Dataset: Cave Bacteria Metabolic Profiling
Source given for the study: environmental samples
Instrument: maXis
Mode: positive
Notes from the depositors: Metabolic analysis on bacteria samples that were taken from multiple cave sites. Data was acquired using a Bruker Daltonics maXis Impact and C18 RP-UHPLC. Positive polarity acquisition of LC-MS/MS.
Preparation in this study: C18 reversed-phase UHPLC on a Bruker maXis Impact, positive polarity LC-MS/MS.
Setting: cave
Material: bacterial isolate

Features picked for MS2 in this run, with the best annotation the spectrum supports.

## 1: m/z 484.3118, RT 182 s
86.096 (6, C5H12N+), 127.087 (37, C6H11N2O+), 155.081 (66, C7H11N2O2+), 169.133 (9, C9H17N2O+), 185.164 (28, C10H21N2O+), 213.159 (11, C11H21N2O2+), 215.139 (100, C10H19N2O3+), 216.141 (11), 226.154 (7, C11H20N3O2+), 254.150 (6, C12H20N3O3+), 255.133 (7), 270.181 (6, C13H24N3O3+), 272.160 (56), 273.162 (9)
Best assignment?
Ion C23H42N5O6+, likely [M+H]+ of C23H41N5O6; structure open. Estimated probability 0.96.
Chance of each structure for C23H41N5O6 [M+H]+: CC(C)CC(NC(=O)C(N)C(C)C)C(=O)NCC(=O)N1CCCC1C(=O)NC(C(=O)O)C(C)C, p=0.47 | CCC(C)C(NC(=O)C(N)C(C)C)C(=O)NCC(=O)N1CCCC1C(=O)NC(C(=O)O)C(C)C (in silico), p=0.04 | CCC(C)C(N)C(=O)NC(C(=O)NCC(=O)N1CCCC1C(=O)NC(C(=O)O)C(C)C)C(C)C (in silico), p=0.04 | other, p=0.45

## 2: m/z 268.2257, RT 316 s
84.083 (4), 95.084 (3), 96.081 (4, C6H10N+), 105.069 (4), 109.102 (3), 110.073 (6), 110.097 (4, C7H12N+), 124.112 (15, C8H14N+), 125.115 (4), 138.129 (6, C9H16N+), 194.192 (3), 222.221 (100, C15H28N+), 223.225 (12), 268.225 (30, precursor)
Annotation?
The ion is C16H30NO2+. Estimated probability 1.00.

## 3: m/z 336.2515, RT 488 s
97.003 (6), 109.100 (10, C8H13+), 135.114 (6), 137.136 (6), 165.090 (6, C10H13O2+), 170.045 (7), 172.960 (6), 195.090 (12), 196.069 (6), 221.156 (7, C14H21O2+), 224.128 (100, C12H18NO3+), 225.129 (19), 289.100 (6), 336.251 (50, precursor)
What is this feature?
The ion is C20H34NO3+. Estimated probability 0.94.

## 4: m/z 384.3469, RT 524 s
86.098 (50, C5H12N+), 95.086 (46, C7H11+), 97.102 (22, C7H13+), 109.103 (38), 111.083 (22), 121.103 (27), 123.118 (31, C9H15+), 132.102 (100, C6H14NO2+), 149.133 (27, C11H17+), 303.307 (31, C22H39+), 321.314 (45, C22H41O+), 338.342 (85, C22H44NO+), 339.347 (26), 382.440 (89)
What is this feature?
The ion is C23H46NO3+. Estimated probability 0.98.
